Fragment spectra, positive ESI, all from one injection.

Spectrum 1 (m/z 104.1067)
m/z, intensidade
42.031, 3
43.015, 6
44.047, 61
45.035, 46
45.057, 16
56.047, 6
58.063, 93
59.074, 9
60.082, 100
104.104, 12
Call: C5H14NO, seen as [M]+. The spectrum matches Choline, C(CO)[N+](C)(C)C (MSI level 2). Compound class: Organonitrogen compounds. RT 6.2 min.
Peak formulas, by exact mass: 60.082 = C3H10N+ protonated trimethylamine

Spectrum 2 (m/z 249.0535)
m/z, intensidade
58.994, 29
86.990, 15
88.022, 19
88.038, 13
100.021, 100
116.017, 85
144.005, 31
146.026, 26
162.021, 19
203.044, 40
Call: C8H13N2O5S+; most likely C8H12N2O5S as [M+H]+. No structure assigned. Likely class: Carboxylic acids and derivatives. Estimated probability 0.95. RT 6.2 min.
Peak formulas, by exact mass: 58.994 = C2H3S+ (loss of C6H10N2O5); 86.990 = C3H3OS+ (loss of C5H10N2O4); 88.022 = C3H6NS+ (loss of C5H7NO5); 88.038 = C3H6NO2+ (loss of C5H7NO3S); 100.021 = C4H6NS+ (loss of C4H7NO5); 116.017 = C4H6NOS+ (loss of C4H7NO4); 146.026 = C5H8NO2S+ (loss of C3H5NO3); 162.021 = C5H8NO3S+ (loss of C3H5NO2)
Candidates for C8H12N2O5S [M+H]+, with the chance of each: CC1(C(=O)O)NC(C(=O)NCC(=O)O)CS1 (in silico) (0.17); O=C(O)CNC(=O)C1CSCC(C(=O)O)N1 (in silico) (0.03); something else (0.80)

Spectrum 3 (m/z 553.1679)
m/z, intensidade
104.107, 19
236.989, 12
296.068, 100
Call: Ion formula C16H40KN2O12P2+; adduct and structure open. Another ion of the same compound would help confirm this. Estimated probability 0.93. RT 6.2 min.
Peak formulas, by exact mass: 104.107 = C5H14NO+

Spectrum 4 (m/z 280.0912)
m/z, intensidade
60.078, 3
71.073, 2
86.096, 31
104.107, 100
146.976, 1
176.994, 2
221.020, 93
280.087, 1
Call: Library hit: Glycero-3-phosphocholine; C8H20NO6P; [M+Na]+; C[N+](C)(C)CCOP(=O)([O-])OCC(O)CO. Class: Glycerophospholipids. RT 6.3 min.
Peak formulas, by exact mass: 86.096 = C5H12N+ (loss of C3H8NaO6P); 104.107 = C5H14NO+ choline; 221.020 = C5H11NaO6P+ (piece *CCOP(=O)([O-])OCC(O)CO)

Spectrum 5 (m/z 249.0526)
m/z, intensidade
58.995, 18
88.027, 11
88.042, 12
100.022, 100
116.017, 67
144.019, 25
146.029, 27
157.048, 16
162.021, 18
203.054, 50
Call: C8H13N2O5S+; most likely C8H12N2O5S as [M+H]+. No structure assigned. Likely class: Carboxylic acids and derivatives. Estimated probability 0.96. RT 6.3 min.
Peak formulas, by exact mass: 58.995 = C2H3S+ (loss of C6H10N2O5); 100.022 = C4H6NS+ (loss of C4H7NO5); 116.017 = C4H6NOS+ (loss of C4H7NO4); 157.048 = C7H9O4+ (loss of CH4N2OS); 162.021 = C5H8NO3S+ (loss of C3H5NO2)
Candidates for C8H12N2O5S [M+H]+, with the chance of each: CC1(C(=O)O)NC(C(=O)NCC(=O)O)CS1 (in silico) (0.17); O=C(O)CNC(=O)C1CSCC(C(=O)O)N1 (in silico) (0.03); something else (0.80)

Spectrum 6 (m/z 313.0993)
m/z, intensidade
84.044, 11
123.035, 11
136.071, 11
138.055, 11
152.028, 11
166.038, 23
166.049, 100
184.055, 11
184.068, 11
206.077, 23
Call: C11H18N2NaO7+; most likely C11H18N2O7 as [M+Na]+. No structure assigned. Likely class: Carboxylic acids and derivatives. Another ion of the same compound would help confirm this. Estimated probability 0.91. RT 6.3 min.
Peak formulas, by exact mass: 84.044 = C4H6NO+; 138.055 = C7H8NO2+ (loss of C4H10NNaO5); 166.049 = C8H8NO3+ (loss of C3H10NNaO4); 206.077 = C9H13NNaO3+ (loss of C2H5NO4)

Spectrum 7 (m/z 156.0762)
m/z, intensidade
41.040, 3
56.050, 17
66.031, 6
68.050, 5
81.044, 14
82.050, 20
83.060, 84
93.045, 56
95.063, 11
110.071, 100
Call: C6H9N3O2, seen as [M+H]+. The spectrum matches histidine, NC(Cc1cnc[nH]1)C(=O)O (MSI level 2). Regioisomers cannot be ruled out by MS2. (Organic acids and derivatives > Carboxylic acids and derivatives). RT 6.3 min.
Peak formulas, by exact mass: 56.050 = C3H6N+ (loss of C3H4N2O2); 68.050 = C4H6N+ (loss of C2H4N2O2); 81.044 = C4H5N2+ (piece *Cc1cnc[nH]1); 83.060 = C4H7N2+ (piece *Cc1cnc[nH]1); 93.045 = C5H5N2+ (loss of CH5NO2); 110.071 = C5H8N3+ histidine immonium

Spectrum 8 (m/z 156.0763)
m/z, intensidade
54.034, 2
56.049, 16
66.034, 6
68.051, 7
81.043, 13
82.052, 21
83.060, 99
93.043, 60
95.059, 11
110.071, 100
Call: Level 2: histidine | C6H9N3O2 | [M+H]+ | NC(Cc1cnc[nH]1)C(=O)O. Belongs to Organic acids and derivatives / Carboxylic acids and derivatives. RT 6.4 min.
Peak formulas, by exact mass: 54.034 = C3H4N+ (loss of C3H6N2O2); 56.049 = C3H6N+ (loss of C3H4N2O2); 66.034 = C4H4N+ (loss of C2H6N2O2); 83.060 = C4H7N2+ (piece *Cc1cnc[nH]1); 93.043 = C5H5N2+ (loss of CH5NO2); 95.059 = C5H7N2+ (loss of CH3NO2); 110.071 = C5H8N3+ histidine immonium

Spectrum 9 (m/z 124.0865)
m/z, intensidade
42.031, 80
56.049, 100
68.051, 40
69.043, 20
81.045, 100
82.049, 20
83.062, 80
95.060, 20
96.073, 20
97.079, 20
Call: Ion formula C6H10N3+; adduct and structure open. Possibly formed in the source. Estimated probability 1.00. RT 6.4 min.
Peak formulas, by exact mass: 56.049 = C3H6N+ (loss of C3H4N2); 81.045 = C4H5N2+ (loss of C2H5N); 83.062 = C4H7N2+ (loss of C2H3N); 95.060 = C5H7N2+ (loss of CH3N)

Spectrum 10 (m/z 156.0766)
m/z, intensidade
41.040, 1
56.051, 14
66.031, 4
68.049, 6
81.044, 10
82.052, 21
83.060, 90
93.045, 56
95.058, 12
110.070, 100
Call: Putatively histidine (C6H9N3O2, [M+H]+): NC(Cc1cnc[nH]1)C(=O)O. Class: Organic acids and derivatives > Carboxylic acids and derivatives. RT 6.4 min.
Peak formulas, by exact mass: 56.051 = C3H6N+ (loss of C3H4N2O2); 68.049 = C4H6N+ (loss of C2H4N2O2); 81.044 = C4H5N2+ (piece *Cc1cnc[nH]1); 83.060 = C4H7N2+ (piece *Cc1cnc[nH]1); 93.045 = C5H5N2+ (loss of CH5NO2); 110.070 = C5H8N3+ histidine immonium

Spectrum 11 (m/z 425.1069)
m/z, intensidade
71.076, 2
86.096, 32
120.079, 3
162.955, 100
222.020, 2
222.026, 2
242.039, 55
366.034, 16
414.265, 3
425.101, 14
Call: Ion formula C13H27KN2O9P+; adduct and structure open. Another ion of the same compound would help confirm this. Estimated probability 0.96. RT 6.7 min.
Peak formulas, by exact mass: 86.096 = C5H12N+; 366.034 = C10H18KNO9P+ (loss of C3H9N)

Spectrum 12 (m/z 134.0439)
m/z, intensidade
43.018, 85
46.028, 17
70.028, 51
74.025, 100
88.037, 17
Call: Putatively Aspartic acid (C4H7NO4, [M+H]+): NC(CC(=O)O)C(=O)O. Compound class: Carboxylic acids and derivatives. RT 6.7 min.
Peak formulas, by exact mass: 43.018 = C2H3O+ (loss of C2H5NO3); 46.028 = CH4NO+ (loss of C3H4O3); 70.028 = C3H4NO+ (loss of CH2O2 + H2O)

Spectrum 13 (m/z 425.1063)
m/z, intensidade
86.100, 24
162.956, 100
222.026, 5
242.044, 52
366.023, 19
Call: Ion formula C13H27KN2O9P+; adduct and structure open. Another ion of the same compound would help confirm this. Estimated probability 0.94. RT 6.8 min.
Peak formulas, by exact mass: 162.956 = C2H5KO4P+

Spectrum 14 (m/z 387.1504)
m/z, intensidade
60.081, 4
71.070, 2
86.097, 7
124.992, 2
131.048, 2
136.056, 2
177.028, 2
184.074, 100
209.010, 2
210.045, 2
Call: Ion formula C13H28N2O9P+; adduct and structure open. Estimated probability 0.98. RT 6.9 min.
Peak formulas, by exact mass: 86.097 = C5H12N+; 184.074 = C5H15NO4P+
Candidates for C13H27N2O9P [M+H]+, with the chance of each: CC(=O)NC1C(OP(=O)([O-])OCC[N+](C)(C)C)OC(CO)C(O)C1O (in silico) (0.11); something else (0.89)

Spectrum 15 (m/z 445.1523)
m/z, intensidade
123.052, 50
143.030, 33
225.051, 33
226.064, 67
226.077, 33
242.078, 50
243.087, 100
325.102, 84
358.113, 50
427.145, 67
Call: Formula only (level 4): ion C19H19F2N8O3+; adduct uncertain. RT 7.0 min.
Peak formulas, by exact mass: 358.113 = C17H14F2N5O2+ (loss of C2H5N3O); 427.145 = C19H17F2N8O2+ (loss of H2O)

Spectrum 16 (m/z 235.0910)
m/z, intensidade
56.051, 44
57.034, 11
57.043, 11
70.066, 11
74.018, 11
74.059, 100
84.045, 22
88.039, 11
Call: C8H15N2O6+; most likely C8H14N2O6 as [M+H]+. No structure assigned. Likely class: Carboxylic acids and derivatives. Estimated probability 0.97. RT 7.1 min.
Peak formulas, by exact mass: 56.051 = C3H6N+ (loss of C5H9NO6); 57.034 = C3H5O+ (loss of C5H10N2O5); 70.066 = C4H8N+ (loss of C4H7NO6); 74.059 = C3H8NO+ (loss of C5H7NO5); 84.045 = C4H6NO+ (loss of C4H9NO5); 88.039 = C3H6NO2+ (loss of C5H9NO4)
Candidates for C8H14N2O6 [M+H]+, with the chance of each: Thr-Asp, CC(O)C(N)C(=O)NC(CC(=O)O)C(=O)O (0.43); something else (0.57)

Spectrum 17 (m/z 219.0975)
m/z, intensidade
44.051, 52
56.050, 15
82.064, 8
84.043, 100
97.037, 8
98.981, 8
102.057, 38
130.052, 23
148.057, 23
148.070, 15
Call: C8H15N2O5+; most likely C8H14N2O5 as [M+H]+. No structure assigned. Likely class: Carboxylic acids and derivatives. Estimated probability 0.94. RT 7.2 min.
Peak formulas, by exact mass: 56.050 = C3H6N+ (loss of C5H9NO5); 82.064 = C5H8N+ (loss of C3H7NO5); 84.043 = C4H6NO+ (loss of C4H9NO4)
Candidates for C8H14N2O5 [M+H]+, with the chance of each: Alanine glutamate, CC(N)C(=O)NC(CCC(=O)O)C(=O)O (0.43); CC(NC(=O)CCC(N)C(=O)O)C(=O)O (0.05); something else (0.52)

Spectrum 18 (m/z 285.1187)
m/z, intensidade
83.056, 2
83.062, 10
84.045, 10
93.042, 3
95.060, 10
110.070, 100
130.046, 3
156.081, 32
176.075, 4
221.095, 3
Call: C11H17N4O5+; most likely C11H16N4O5 as [M+H]+. No structure assigned. Likely class: Carboxylic acids and derivatives. Estimated probability 0.95. RT 7.2 min.
Peak formulas, by exact mass: 83.062 = C4H7N2+; 84.045 = C4H6NO+; 95.060 = C5H7N2+ (loss of C6H10N2O5); 110.070 = C5H8N3+ (loss of C6H9NO5)
Candidates for C11H16N4O5 [M+H]+, with the chance of each: Glutamylhistidine, NC(CCC(=O)O)C(=O)NC(Cc1c[nH]cn1)C(=O)O (0.22); something else (0.78)

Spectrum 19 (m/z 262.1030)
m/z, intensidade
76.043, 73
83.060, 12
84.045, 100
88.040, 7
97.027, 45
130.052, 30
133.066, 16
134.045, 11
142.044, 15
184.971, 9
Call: C9H16N3O6+; most likely C9H15N3O6 as [M+H]+. No structure assigned. Likely class: Carboxylic acids and derivatives. Estimated probability 0.94. RT 7.3 min.
Peak formulas, by exact mass: 83.060 = C4H7N2+ (loss of C5H9NO6); 84.045 = C4H6NO+ (loss of C5H10N2O5); 88.040 = C3H6NO2+ (loss of C6H10N2O4); 134.045 = C4H8NO4+ (loss of C5H8N2O2)
Candidates for C9H15N3O6 [M+H]+, with the chance of each: NC(CCC(=O)NCC(=O)NCC(=O)O)C(=O)O (0.18); something else (0.82)

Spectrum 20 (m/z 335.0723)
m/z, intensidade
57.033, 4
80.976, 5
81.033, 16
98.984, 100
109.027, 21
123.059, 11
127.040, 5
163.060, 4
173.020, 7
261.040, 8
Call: C9H20O11P+; most likely C9H19O11P as [M+H]+. No structure assigned. Likely class: Glycerophospholipids. Estimated probability 0.98. RT 7.3 min.
Peak formulas, by exact mass: 57.033 = C3H5O+; 81.033 = C5H5O+; 98.984 = H4O4P+; 109.027 = C6H5O2+; 127.040 = C6H7O3+; 173.020 = C3H10O6P+ (loss of C6H10O5)
Candidates for C9H19O11P [M+H]+, with the chance of each: Glycerylphosphoinositol, O=P(O)(OCC(O)CO)OC1C(O)C(O)C(O)C(O)C1O (0.39); O=P(O)(OCC(O)CO)OC1OC(CO)C(O)C(O)C1O (0.04); O=P(O)(OC(CO)CO)OC1C(O)C(O)C(O)C(O)C1O (in silico) (0.03); something else (0.54)

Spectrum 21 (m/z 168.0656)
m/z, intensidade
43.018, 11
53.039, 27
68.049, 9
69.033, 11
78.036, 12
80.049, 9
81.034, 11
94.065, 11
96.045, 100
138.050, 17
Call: Ion formula C8H10NO3+; adduct and structure open. Estimated probability 0.99. RT 7.3 min.
Peak formulas, by exact mass: 43.018 = C2H3O+ (loss of C6H7NO2); 53.039 = C4H5+ (loss of C4H5NO3); 68.049 = C4H6N+ (loss of C4H4O3); 69.033 = C4H5O+ (loss of C4H5NO2); 80.049 = C5H6N+ (loss of C3H4O3); 81.034 = C5H5O+ (loss of C3H5NO2); 94.065 = C6H8N+ (loss of C2H2O3); 96.045 = C5H6NO+ (loss of C3H4O2)

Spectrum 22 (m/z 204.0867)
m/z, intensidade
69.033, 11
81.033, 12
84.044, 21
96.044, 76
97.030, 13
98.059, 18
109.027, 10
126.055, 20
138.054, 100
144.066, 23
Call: Ion formula C8H14NO5+; adduct and structure open. Likely class: Organooxygen compounds. Estimated probability 1.00. RT 7.3 min.
Peak formulas, by exact mass: 69.033 = C4H5O+ (loss of C4H9NO4); 81.033 = C5H5O+ (loss of C3H9NO4); 84.044 = C4H6NO+ (loss of C4H8O4); 96.044 = C5H6NO+ (loss of C3H8O4); 97.030 = C5H5O2+ (loss of C3H9NO3); 98.059 = C5H8NO+ (loss of C3H6O4); 109.027 = C6H5O2+ (loss of C2H9NO3); 126.055 = C6H8NO2+ (loss of C2H6O3); 138.054 = C7H8NO2+ (loss of CH6O3); 144.066 = C6H10NO3+ (loss of C2H4O2)

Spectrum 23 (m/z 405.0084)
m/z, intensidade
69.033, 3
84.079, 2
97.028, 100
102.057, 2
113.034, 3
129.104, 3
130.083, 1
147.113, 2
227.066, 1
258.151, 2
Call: [M+H]+ of Uridine 5'-diphosphate (C9H14N2O12P2); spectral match. O=c1ccn(C2OC(COP(=O)(O)OP(=O)(O)O)C(O)C2O)c(=O)[nH]1. Belongs to Nucleosides, nucleotides, and analogues > Pyrimidine nucleotides. RT 7.3 min.
Peak formulas, by exact mass: 69.033 = C4H5O+; 97.028 = C5H5O2+; 113.034 = C4H5N2O2+ (piece *n1ccc(=O)[nH]c1=O)

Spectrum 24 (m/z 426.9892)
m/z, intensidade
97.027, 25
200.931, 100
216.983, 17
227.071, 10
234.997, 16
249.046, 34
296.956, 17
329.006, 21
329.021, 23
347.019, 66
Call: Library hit: Uridine 5'-diphosphate; C9H14N2O12P2; [M+Na]+; O=c1ccn(C2OC(COP(=O)(O)OP(=O)(O)O)C(O)C2O)c(=O)[nH]1. Compound class: Nucleosides, nucleotides, and analogues / Pyrimidine nucleotides. RT 7.3 min.
Peak formulas, by exact mass: 296.956 = C7H7O9P2+ (loss of C2H7N2NaO3)

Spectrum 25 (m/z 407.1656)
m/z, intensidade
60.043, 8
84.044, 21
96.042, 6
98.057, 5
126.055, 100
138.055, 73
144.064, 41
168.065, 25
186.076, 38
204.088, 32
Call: Ion formula C16H27N2O10+; adduct and structure open. Likely class: Organooxygen compounds. Estimated probability 1.00. RT 7.4 min.
Peak formulas, by exact mass: 84.044 = C4H6NO+; 126.055 = C6H8NO2+; 138.055 = C7H8NO2+; 144.064 = C6H10NO3+; 168.065 = C8H10NO3+; 186.076 = C8H12NO4+

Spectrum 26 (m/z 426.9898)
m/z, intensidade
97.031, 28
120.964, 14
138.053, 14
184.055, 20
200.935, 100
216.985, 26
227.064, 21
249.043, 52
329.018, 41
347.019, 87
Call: Level 3: C9H14N2O12P2 | [M+Na]+ | Uridine 5'-diphosphate or isomer | O=c1ccn(C2OC(COP(=O)(O)OP(=O)(O)O)C(O)C2O)c(=O)[nH]1. (Nucleosides, nucleotides, and analogues > Pyrimidine nucleotides). RT 7.4 min.
Peak formulas, by exact mass: 200.935 = C2H3O7P2+

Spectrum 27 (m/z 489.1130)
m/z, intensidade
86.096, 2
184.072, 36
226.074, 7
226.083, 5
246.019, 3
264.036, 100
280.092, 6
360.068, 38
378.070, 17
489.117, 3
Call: C14H27N4O11P2, seen as [M]+. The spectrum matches Citicoline, C[N+](C)(C)CCOP(=O)(O)OP(=O)(O)OCC1OC(n2ccc(N)nc2=O)C(O)C1O (MSI level 2). Class: Nucleosides, nucleotides, and analogues > Pyrimidine nucleotides. RT 7.4 min.

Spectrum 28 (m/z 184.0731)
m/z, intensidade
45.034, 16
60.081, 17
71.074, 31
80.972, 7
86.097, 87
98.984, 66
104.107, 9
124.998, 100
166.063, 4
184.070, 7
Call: Ion formula C5H15NO4P+; adduct and structure open. Estimated probability 1.00. RT 7.4 min.
Peak formulas, by exact mass: 45.034 = C2H5O+ (loss of C3H10NO3P); 60.081 = C3H10N+ (loss of C2H5O4P); 80.972 = H2O3P+ (loss of C5H13NO); 86.097 = C5H12N+ (loss of H3PO4); 98.984 = H4O4P+ (loss of C5H11N); 104.107 = C5H14NO+ (loss of HPO3); 124.998 = C2H6O4P+ (loss of C3H9N); 166.063 = C5H13NO3P+ (loss of H2O)

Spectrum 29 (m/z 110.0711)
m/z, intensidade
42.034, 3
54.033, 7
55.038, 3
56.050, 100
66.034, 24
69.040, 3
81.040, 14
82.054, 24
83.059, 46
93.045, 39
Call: Ion formula C5H8N3+; adduct and structure open. Possibly formed in the source. Estimated probability 1.00. RT 7.4 min.
Peak formulas, by exact mass: 54.033 = C3H4N+ (loss of C2H4N2); 56.050 = C3H6N+ (loss of C2H2N2); 66.034 = C4H4N+ (loss of CH4N2); 83.059 = C4H7N2+ (loss of HCN); 93.045 = C5H5N2+ (loss of NH3)

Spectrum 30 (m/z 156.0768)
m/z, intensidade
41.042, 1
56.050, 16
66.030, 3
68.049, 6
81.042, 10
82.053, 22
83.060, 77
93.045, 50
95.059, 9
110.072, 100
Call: [M+H]+ of histidine (C6H9N3O2); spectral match. n1c[nH]c(CC(N)C(=O)O)c1 A positional isomer or stereoisomer could give the same spectrum. Belongs to Organic acids and derivatives / Carboxylic acids and derivatives. RT 7.4 min.
Peak formulas, by exact mass: 56.050 = C3H6N+ (loss of C3H4N2O2); 68.049 = C4H6N+ (loss of C2H4N2O2); 83.060 = C4H7N2+ (piece *Cc1cnc[nH]1); 93.045 = C5H5N2+ (loss of CH5NO2); 95.059 = C5H7N2+ (loss of CH3NO2); 110.072 = C5H8N3+ histidine immonium

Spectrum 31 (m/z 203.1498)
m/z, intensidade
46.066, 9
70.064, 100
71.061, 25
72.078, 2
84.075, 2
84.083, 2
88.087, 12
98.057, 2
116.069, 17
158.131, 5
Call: C8H19N4O2+; most likely C8H18N4O2 as [M+H]+. No structure assigned. Likely class: Carboxylic acids and derivatives. Estimated probability 0.99. RT 7.4 min.
Peak formulas, by exact mass: 46.066 = C2H8N+ (loss of C6H11N3O2); 70.064 = C4H8N+ (loss of C4H11N3O2); 71.061 = C3H7N2+ (loss of C5H12N2O2); 88.087 = C3H10N3+ (loss of C5H9NO2)

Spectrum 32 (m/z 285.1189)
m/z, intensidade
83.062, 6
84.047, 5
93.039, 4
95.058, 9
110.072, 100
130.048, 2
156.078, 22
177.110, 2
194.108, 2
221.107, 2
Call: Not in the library, but it fragments like N-Acetylhistidine (CC(O)=NC(Cc1cnc[nH]1)C(=O)O) offset by +87.0320 = +C3H5NO2. Ion C11H17N4O5+, neutral C11H16N4O5. The formula is firmer than the structure. RT 7.4 min.
Peak formulas, by exact mass: 83.062 = C4H7N2+; 110.072 = C5H8N3+ (loss of C6H9NO5); 156.078 = C6H10N3O2+ (loss of C5H7NO3)

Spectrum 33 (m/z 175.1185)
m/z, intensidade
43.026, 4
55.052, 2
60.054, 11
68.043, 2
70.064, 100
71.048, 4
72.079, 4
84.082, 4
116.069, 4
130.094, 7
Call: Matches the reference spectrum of Arginine. Formula C6H14N4O2, ion [M+H]+, structure N=C(N)NCCCC(N)C(=O)O. Belongs to Organic acids and derivatives / Carboxylic acids and derivatives. RT 7.5 min.
Peak formulas, by exact mass: 70.064 = C4H8N+ (loss of C2H7N3O2); 72.079 = C4H10N+ (loss of C2H5N3O2)

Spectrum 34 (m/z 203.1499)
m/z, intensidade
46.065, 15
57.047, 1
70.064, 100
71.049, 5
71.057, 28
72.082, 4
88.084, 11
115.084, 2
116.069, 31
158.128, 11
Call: C8H19N4O2+; most likely C8H18N4O2 as [M+H]+. No structure assigned. Likely class: Carboxylic acids and derivatives. Estimated probability 0.99. RT 7.5 min.
Peak formulas, by exact mass: 46.065 = C2H8N+ (loss of C6H11N3O2); 70.064 = C4H8N+ (loss of C4H11N3O2); 71.049 = C4H7O+ (loss of C4H12N4O); 72.082 = C4H10N+ (loss of C4H9N3O2); 158.128 = C7H16N3O+ (loss of CH3NO)

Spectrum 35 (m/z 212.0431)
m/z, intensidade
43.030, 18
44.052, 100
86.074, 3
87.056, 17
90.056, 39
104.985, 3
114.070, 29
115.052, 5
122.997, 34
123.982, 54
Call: Neutral formula C4H10N3O5P ([M+H]+); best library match Phosphocreatine, SMILES CN(CC(=O)O)C(N)=NP(=O)(O)O. Compound class: Carboxylic acids and derivatives. RT 7.5 min.
Peak formulas, by exact mass: 87.056 = C3H7N2O+ (loss of CH4NO4P); 90.056 = C3H8NO2+ (loss of CH3N2O3P)

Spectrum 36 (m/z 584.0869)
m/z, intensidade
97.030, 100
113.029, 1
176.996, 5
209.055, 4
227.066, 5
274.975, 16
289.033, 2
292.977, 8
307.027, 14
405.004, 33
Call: [M+NH4]+, C15H24N2O17P2, O=c1ccn(C2OC(COP(=O)(O)OP(=O)(O)OC3OC(CO)C(O)C(O)C3O)C(O)C2O)c(=O)[nH]1, Uridine diphosphate glucose [level 2] Isomers are not excluded. Belongs to Nucleosides, nucleotides, and analogues / Pyrimidine nucleotides. RT 7.5 min.
Peak formulas, by exact mass: 97.030 = C5H5O2+; 176.996 = C5H6O5P+; 209.055 = C9H9N2O4+

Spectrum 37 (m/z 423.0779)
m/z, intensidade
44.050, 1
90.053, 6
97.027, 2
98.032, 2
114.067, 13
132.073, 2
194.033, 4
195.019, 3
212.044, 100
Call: Ion formula C8H21N6O10P2+; adduct and structure open. Likely class: Carboxylic acids and derivatives. Estimated probability 1.00. RT 7.5 min.
Peak formulas, by exact mass: 114.067 = C4H8N3O+; 212.044 = C4H11N3O5P+

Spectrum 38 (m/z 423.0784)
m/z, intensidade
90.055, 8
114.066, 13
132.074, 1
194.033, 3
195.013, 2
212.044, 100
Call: Ion formula C8H21N6O10P2+; adduct and structure open. Likely class: Carboxylic acids and derivatives. Estimated probability 1.00. RT 7.5 min.
Peak formulas, by exact mass: 90.055 = C3H8NO2+; 114.066 = C4H8N3O+; 212.044 = C4H11N3O5P+

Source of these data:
Species: Homo sapiens
MS platform: ABI Sciex 6600 TripleTOF
Material: Cultured cells
Strain: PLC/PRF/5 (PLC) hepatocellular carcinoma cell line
Genotype: wild type
Run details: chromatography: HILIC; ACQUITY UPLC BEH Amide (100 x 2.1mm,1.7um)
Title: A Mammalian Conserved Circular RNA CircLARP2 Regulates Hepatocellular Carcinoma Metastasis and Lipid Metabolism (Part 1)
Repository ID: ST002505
